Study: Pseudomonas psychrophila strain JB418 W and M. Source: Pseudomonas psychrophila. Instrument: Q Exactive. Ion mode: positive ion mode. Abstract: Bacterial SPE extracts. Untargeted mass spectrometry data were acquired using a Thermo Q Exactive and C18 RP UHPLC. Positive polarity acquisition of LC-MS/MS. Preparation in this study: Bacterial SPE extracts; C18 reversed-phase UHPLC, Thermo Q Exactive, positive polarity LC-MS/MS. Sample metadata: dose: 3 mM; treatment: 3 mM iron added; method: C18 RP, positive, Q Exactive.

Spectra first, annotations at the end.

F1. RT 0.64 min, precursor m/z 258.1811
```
  m=70.0655 h=50 C4H8N+
  m=91.8685 h=5
  m=96.0810 h=10 C6H10N+
  m=97.0646 h=5 C6H9O+
  m=100.0760 h=5 C5H10NO+
  m=114.0914 h=100 C6H12NO+
  m=128.0708 h=18 C6H10NO2+
  m=131.1180 h=10 C6H15N2O+
  m=134.0599 h=17 C8H8NO+
  m=148.9774 h=4
  m=224.1293 h=7
  m=231.1134 h=33
  m=241.1547 h=30 C12H21N2O3+ loss of NH3
  m=258.1827 h=8 C12H24N3O3+ precursor
```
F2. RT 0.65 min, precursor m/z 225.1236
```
  m=70.0655 h=17 C4H8N+
  m=84.0807 h=4 C5H10N+
  m=125.0712 h=12 C6H9N2O+
  m=134.0604 h=13 C8H8NO+ loss of C3H9NO2
  m=140.0705 h=10 C7H10NO2+ loss of C4H7NO
  m=152.0707 h=100 C8H10NO2+ loss of C3H7NO
  m=153.0738 h=7
  m=169.0969 h=5 C8H13N2O2+ loss of C3H4O
  m=181.0984 h=6
  m=209.0918 h=13 C10H13N2O3+ loss of CH4
  m=225.1244 h=45 C11H17N2O3+ precursor
```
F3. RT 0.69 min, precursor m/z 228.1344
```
  m=69.0698 h=5 C5H9+
  m=70.0654 h=11 C4H8N+
  m=85.0399 h=11 C3H5N2O+
  m=86.0967 h=7 C5H12N+
  m=96.0807 h=8 C6H10N+
  m=109.0284 h=7 C6H5O2+
  m=113.0347 h=13 C4H5N2O2+
  m=113.1071 h=10 C6H13N2+
  m=115.0366 h=5
  m=126.0549 h=5 C6H8NO2+
  m=141.1022 h=36 C7H13N2O+ loss of C3H5NO2
  m=169.0972 h=43 C8H13N2O2+ loss of C2H5NO
  m=211.1078 h=100 C10H15N2O3+ loss of NH3
  m=223.1743 h=4
```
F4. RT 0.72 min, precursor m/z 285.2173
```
  m=58.0656 h=37 C3H8N+
  m=84.0810 h=47 C5H10N+
  m=123.1168 h=25 C9H15+
  m=142.1227 h=60 C8H16NO+
  m=173.9090 h=7
  m=212.1287 h=23 C11H18NO3+ loss of C4H11N
  m=268.1904 h=8 C15H26NO3+ loss of NH3
  m=285.2169 h=100 C15H29N2O3+ precursor
```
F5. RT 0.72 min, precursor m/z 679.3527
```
  m=70.0655 h=12 C4H8N+
  m=86.0968 h=9 C5H12N+
  m=110.0714 h=100 C5H8N3+
  m=147.0768 h=13 C5H11N2O3+
  m=155.0931 h=41 C6H11N4O+
  m=244.1292 h=28 C10H18N3O4+
  m=248.1136 h=12
  m=249.0983 h=26 C11H13N4O3+
  m=266.1252 h=38 C11H16N5O3+
  m=288.1096 h=15 C13H14N5O3+
  m=305.1356 h=15 C13H17N6O3+
  m=323.1460 h=11
  m=408.2336 h=12 C17H34N3O8+
  m=436.2324 h=21
```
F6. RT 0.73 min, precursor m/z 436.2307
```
  m=91.8660 h=12
  m=110.0713 h=100 C5H8N3+
  m=155.0930 h=24 C6H11N4O+
  m=186.0877 h=8 C7H12N3O3+
  m=248.1151 h=14 C11H14N5O2+
  m=249.0980 h=18 C11H13N4O3+
  m=266.1261 h=35 C13H18N2O4+•
  m=287.1274 h=8
  m=288.1099 h=16 C13H14N5O3+
  m=305.1362 h=20 C13H17N6O3+
  m=323.1473 h=18 C13H19N6O4+
  m=358.3071 h=7
  m=408.2429 h=12
  m=436.2317 h=14 C19H30N7O5+ precursor
```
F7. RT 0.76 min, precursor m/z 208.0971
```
  m=55.0184 h=12 C3H3O+
  m=70.0657 h=15 C4H8N+
  m=136.0755 h=11 C8H10NO+ loss of C3H4O2
  m=146.0602 h=20 C9H8NO+ loss of C2H6O2
  m=146.1178 h=4
  m=147.0683 h=4
  m=148.0759 h=14 C9H10NO+ loss of C2H4O2
  m=149.0598 h=8 C9H9O2+ loss of C2H5NO
  m=178.0863 h=100 C10H12NO2+ loss of CH2O
  m=179.0898 h=6
  m=181.0978 h=9
  m=184.9100 h=6
  m=190.0864 h=24 C11H12NO2+ loss of H2O
  m=208.0967 h=34 C11H14NO3+ precursor
```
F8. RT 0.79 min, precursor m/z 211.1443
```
  m=70.0654 h=7 C4H8N+
  m=85.0397 h=17 C3H5N2O+
  m=98.0601 h=11 C5H8NO+
  m=109.0412 h=8
  m=110.0603 h=14 C6H8NO+
  m=113.0348 h=12 C4H5N2O2+ loss of C7H14
  m=113.1073 h=16 C6H13N2+ loss of C5H6O2
  m=141.1022 h=41 C7H13N2O+ loss of C4H6O
  m=152.1070 h=100 C9H14NO+ loss of C2H5NO
  m=166.1229 h=6 C10H16NO+ loss of CH3NO
  m=169.0974 h=15 C8H13N2O2+ loss of C3H6
  m=176.1071 h=40 C11H14NO+ loss of H2O + NH3
  m=194.1177 h=82 C11H16NO2+ loss of NH3
  m=211.1445 h=16 C11H19N2O2+ precursor
```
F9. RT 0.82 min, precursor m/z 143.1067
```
  m=55.0548 h=13 C4H7+ loss of C4H8O2
  m=69.0338 h=22 C4H5O+ loss of C4H10O
  m=69.0701 h=15 C5H9+ loss of C3H6O2
  m=71.0495 h=100 C4H7O+ loss of C4H8O
  m=83.0492 h=18 C5H7O+ loss of C3H8O
  m=83.0858 h=13 C6H11+ loss of C2H4O2
  m=84.9598 h=17
  m=85.0650 h=31 C5H9O+ loss of C3H6O
  m=87.0442 h=11 C4H7O2+ loss of C4H8
  m=97.0648 h=15 C6H9O+ loss of C2H6O
  m=97.1013 h=18 C7H13+ loss of CH2O2
  m=107.0854 h=31 C8H11+ loss of 2 H2O
  m=125.0962 h=21 C8H13O+ loss of H2O
  m=143.1066 h=12 C8H15O2+ precursor
```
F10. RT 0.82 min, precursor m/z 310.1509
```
  m=56.0219 h=4
  m=70.0654 h=14 C4H8N+
  m=147.9773 h=5
  m=151.9765 h=6
  m=153.0659 h=56 C7H9N2O2+
  m=179.0822 h=8 C9H11N2O2+
  m=205.0981 h=21 C11H13N2O2+
  m=250.1190 h=22 C12H16N3O3+ loss of CH4N2O
  m=251.1020 h=39 C12H15N2O4+ loss of CH5N3
  m=310.1509 h=100 C13H20N5O4+ precursor
```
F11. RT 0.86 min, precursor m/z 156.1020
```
  m=58.0657 h=12 C3H8N+ loss of C5H6O2
  m=67.0546 h=2 C5H7+ loss of C3H7NO2
  m=81.0701 h=9 C6H9+ loss of C2H5NO2
  m=83.0492 h=5 C5H7O+ loss of C3H7NO
  m=86.0965 h=3 C5H12N+ loss of C3H2O2
  m=109.0650 h=6 C7H9O+ loss of CH5NO
  m=110.0965 h=5 C7H12N+ loss of CH2O2
  m=111.0442 h=12 C6H7O2+ loss of C2H7N
  m=112.0756 h=12 C6H10NO+ loss of C2H4O
  m=113.0596 h=3 C6H9O2+ loss of C2H5N
  m=126.9557 h=4
  m=137.0596 h=4
  m=138.0912 h=10 C8H12NO+ loss of H2O
  m=156.1020 h=100 C8H14NO2+ precursor
```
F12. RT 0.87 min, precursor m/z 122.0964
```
  m=53.0390 h=1 C4H5+ loss of C4H7N
  m=53.9396 h=1
  m=62.9294 h=4
  m=67.0546 h=5 C5H7+ loss of C3H5N
  m=79.0543 h=2 C6H7+ loss of C2H5N
  m=80.0498 h=9 C5H6N+ loss of C3H6
  m=81.0338 h=2
  m=81.0700 h=4 C6H9+ loss of C2H3N
  m=93.0699 h=4 C7H9+ loss of CH3N
  m=95.0490 h=3
  m=95.0856 h=5 C7H11+ loss of HCN
  m=96.0444 h=4
  m=105.0698 h=2 C8H9+ loss of NH3
  m=122.0964 h=100 C8H12N+ precursor
```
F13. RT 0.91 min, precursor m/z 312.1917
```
  m=66.0942 h=6
  m=70.0654 h=83 C4H8N+ pyrrolinium (proline/pyrrolidine immonium)
  m=72.0810 h=20 C4H10N+ valine immonium
  m=110.0709 h=8
  m=110.0891 h=6
  m=116.0705 h=17 C5H10NO2+
  m=127.1075 h=7
  m=169.1340 h=43 C9H17N2O+
  m=197.1286 h=37 C10H17N2O2+
  m=213.1234 h=100 C10H17N2O3+ loss of C5H9NO
  m=312.1935 h=8 C15H26N3O4+ precursor
```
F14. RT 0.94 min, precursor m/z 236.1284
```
  m=69.0340 h=5 C4H5O+
  m=87.0443 h=7 C4H7O2+
  m=91.0543 h=5 C7H7+
  m=110.0714 h=5
  m=119.0732 h=18 C8H9N+•
  m=143.0702 h=10 C7H11O3+ loss of C6H7N
  m=172.1119 h=8 C12H14N+ loss of CH2O2 + H2O
  m=190.1227 h=100 C12H16NO+ loss of CH2O2
  m=191.1261 h=5
  m=236.1273 h=19 C13H18NO3+ precursor
```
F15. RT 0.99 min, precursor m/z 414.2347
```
  m=70.0654 h=54 C4H8N+
  m=86.0963 h=7 C5H12N+
  m=130.0499 h=9 C5H8NO3+
  m=143.1179 h=9 C7H15N2O+
  m=147.0765 h=44 C5H11N2O3+
  m=227.1021 h=7 C10H15N2O4+
  m=244.1295 h=100 C10H18N3O4+
  m=245.1327 h=6
```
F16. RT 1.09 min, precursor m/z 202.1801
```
  m=62.0605 h=20 C2H8NO+
  m=85.0650 h=3 C5H9O+
  m=102.0914 h=54 C5H12NO+
  m=123.1166 h=3 C9H15+ loss of C2H9NO2
  m=202.1802 h=100 C11H24NO2+ precursor
```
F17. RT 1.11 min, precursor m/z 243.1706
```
  m=67.0546 h=9 C5H7+
  m=70.0654 h=4 C4H8N+
  m=84.0445 h=6 C4H6NO+
  m=86.0966 h=10 C5H12N+
  m=91.8669 h=5
  m=95.0492 h=4 C6H7O+
  m=114.0915 h=100 C6H12NO+
  m=131.1179 h=7 C6H15N2O+
  m=197.1288 h=7 C10H17N2O2+ loss of C2H6O
  m=208.1331 h=8 C12H18NO2+ loss of H2O + NH3
  m=225.1238 h=8
  m=243.1694 h=6 C12H23N2O3+ precursor
```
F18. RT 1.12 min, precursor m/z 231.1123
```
  m=71.0496 h=6 C4H7O+
  m=84.0445 h=39 C4H6NO+
  m=85.0286 h=16 C4H5O2+
  m=86.0966 h=5
  m=114.0914 h=29
  m=119.0727 h=4
  m=120.0808 h=100 C8H10N+
  m=121.0841 h=4
  m=125.0700 h=4 C6H9N2O+
  m=186.0914 h=40 C12H12NO+ loss of CH3NO
  m=214.1446 h=5
```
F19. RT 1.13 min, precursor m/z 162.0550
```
  m=61.0113 h=4
  m=79.0545 h=9 C6H7+ loss of C3HNO2
  m=80.0238 h=3
  m=106.0653 h=22 C7H8N+ loss of C2O2
  m=107.0863 h=4
  m=113.9968 h=4
  m=128.0623 h=4
  m=134.0602 h=13 C8H8NO+ loss of CO
  m=143.0857 h=10
  m=162.0550 h=100 C9H8NO2+ precursor
```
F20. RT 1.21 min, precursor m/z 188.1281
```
  m=58.0655 h=6 C3H8N+
  m=69.0339 h=9 C4H5O+
  m=71.0495 h=11 C4H7O+
  m=79.0543 h=8 C6H7+
  m=82.0653 h=8 C5H8N+
  m=86.0602 h=16 C4H8NO+
  m=98.0965 h=5 C6H12N+ loss of C3H6O3
  m=107.0857 h=15 C8H11+ loss of CH7NO3
  m=114.0549 h=6 C5H8NO2+ loss of C4H10O
  m=118.0651 h=7 C8H8N+ loss of CH10O3
  m=142.1233 h=6 C8H16NO+ loss of CH2O2
  m=146.0601 h=7
  m=170.1177 h=21 C9H16NO2+ loss of H2O
  m=188.1281 h=100 C9H18NO3+ precursor
```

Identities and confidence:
F1 (258.1811): Likely formula C12H23N3O3 ([M+H]+, ion C12H24N3O3+). Estimated probability 0.91.
Ranked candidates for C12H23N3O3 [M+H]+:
NC(=O)CCCCCNC(=O)CCCCC(N)=O (in silico): 0.18
other: 0.82
F2 (225.1236): Likely formula C11H16N2O3 ([M+H]+, ion C11H17N2O3+).
Ranked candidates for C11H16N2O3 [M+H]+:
CCC(=O)NCc1c(CO)cnc(C)c1O: 0.24
other: 0.76
F3 (228.1344): Likely formula C10H17N3O3 ([M+H]+, ion C10H18N3O3+). Likely class: Carboxylic acids and derivatives. Estimated probability 0.89.
Ranked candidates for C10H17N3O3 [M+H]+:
Cordycedipeptide A, CCC(C)C1NC(=O)C(CC(N)=O)NC1=O: 0.39
CC(C)CC1NC(=O)C(CC(N)=O)NC1=O: 0.20
other: 0.41
F4 (285.2173): Likely formula C15H28N2O3 ([M+H]+, ion C15H29N2O3+). Estimated probability 0.73.
Ranked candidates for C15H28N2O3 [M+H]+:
CC1(C)CC(NC(=O)CCCCC(=O)O)CC(C)(C)N1: 0.10
other: 0.90
F5 (679.3527): Likely formula C29H46N10O9 ([M+H]+, ion C29H47N10O9+). Likely class: Polypeptides. Estimated probability 0.98.
Ranked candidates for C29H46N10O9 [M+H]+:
CC(C)CC(NC(=O)CNC(=O)C(CCC(N)=O)NC(=O)C(N)Cc1cnc[nH]1)C(=O)N1CCCC1C(=O)NC(CCC(N)=O)C(=O)O: 0.30
CCC(C)C(NC(=O)CNC(=O)C(CCC(N)=O)NC(=O)C(N)Cc1cnc[nH]1)C(=O)N1CCCC1C(=O)NC(CCC(N)=O)C(=O)O (in silico): 0.05
other: 0.65
F6 (436.2307): Likely formula C19H29N7O5 ([M+H]+, ion C19H30N7O5+). Estimated probability 0.94.
F7 (208.0971): Composition C11H14NO3+; not identified further.
F8 (211.1443): Composition C11H19N2O2+; not identified further. Estimated probability 1.00.
F9 (143.1067): Likely formula C8H14O2 ([M+H]+, ion C8H15O2+). Estimated probability 0.87.
F10 (310.1509): Likely formula C13H19N5O4 ([M+H]+, ion C13H20N5O4+). Likely class: Carboxylic acids and derivatives.
F11 (156.1020): Composition C8H14NO2+; not identified further. Estimated probability 1.00.
F12 (122.0964): Composition C8H12N+; not identified further. Estimated probability 0.95.
F13 (312.1917): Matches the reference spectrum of Val-pro-pro. Formula C15H25N3O4, ion [M+H]+, structure CC(C)C(N)C(=O)N1CCCC1C(=O)N1CCCC1C(=O)O.
F14 (236.1284): Likely formula C13H17NO3 ([M+H]+, ion C13H18NO3+). Likely class: Carboxylic acids and derivatives.
Ranked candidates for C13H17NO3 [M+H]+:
CC(=O)C(C)NC(Cc1ccccc1)C(=O)O (in silico): 0.19
other: 0.81
F15 (414.2347): Likely formula C18H31N5O6 ([M+H]+, ion C18H32N5O6+). Likely class: Polypeptides.
Ranked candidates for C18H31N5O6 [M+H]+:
CC(C)CC(NC(=O)CN)C(=O)N1CCCC1C(=O)NC(CCC(N)=O)C(=O)O (in silico): 0.06
CCC(C)C(NC(=O)CN)C(=O)N1CCCC1C(=O)NC(CCC(N)=O)C(=O)O (in silico): 0.05
other: 0.89
F16 (202.1801): 4-Hydroxy-1-(2-hydroxyethyl)-2,2,6,6-tetramethylpiperidine, C11H23NO2, [M+H]+, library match (level 2). SMILES CC1(C)CC(O)CC(C)(C)N1CCO
F17 (243.1706): Likely formula C12H22N2O3 ([M+H]+, ion C12H23N2O3+). Estimated probability 0.83.
F18 (231.1123): Composition C13H15N2O2+; not identified further.
Ranked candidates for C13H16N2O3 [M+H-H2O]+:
4-amino-5-(2,3-dihydroindol-1-yl)-5-oxopentanoic acid, NC(CCC(=O)O)C(=O)N1CCc2ccccc21: 0.21
other: 0.79
F19 (162.0550): Likely formula C9H7NO2 ([M+H]+, ion C9H8NO2+).
Ranked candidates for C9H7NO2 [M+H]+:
6-Amino-2H-chromen-2-one, Nc1ccc2oc(=O)ccc2c1: 0.20
other: 0.80
F20 (188.1281): Composition C9H18NO3+; not identified further. Estimated probability 1.00.
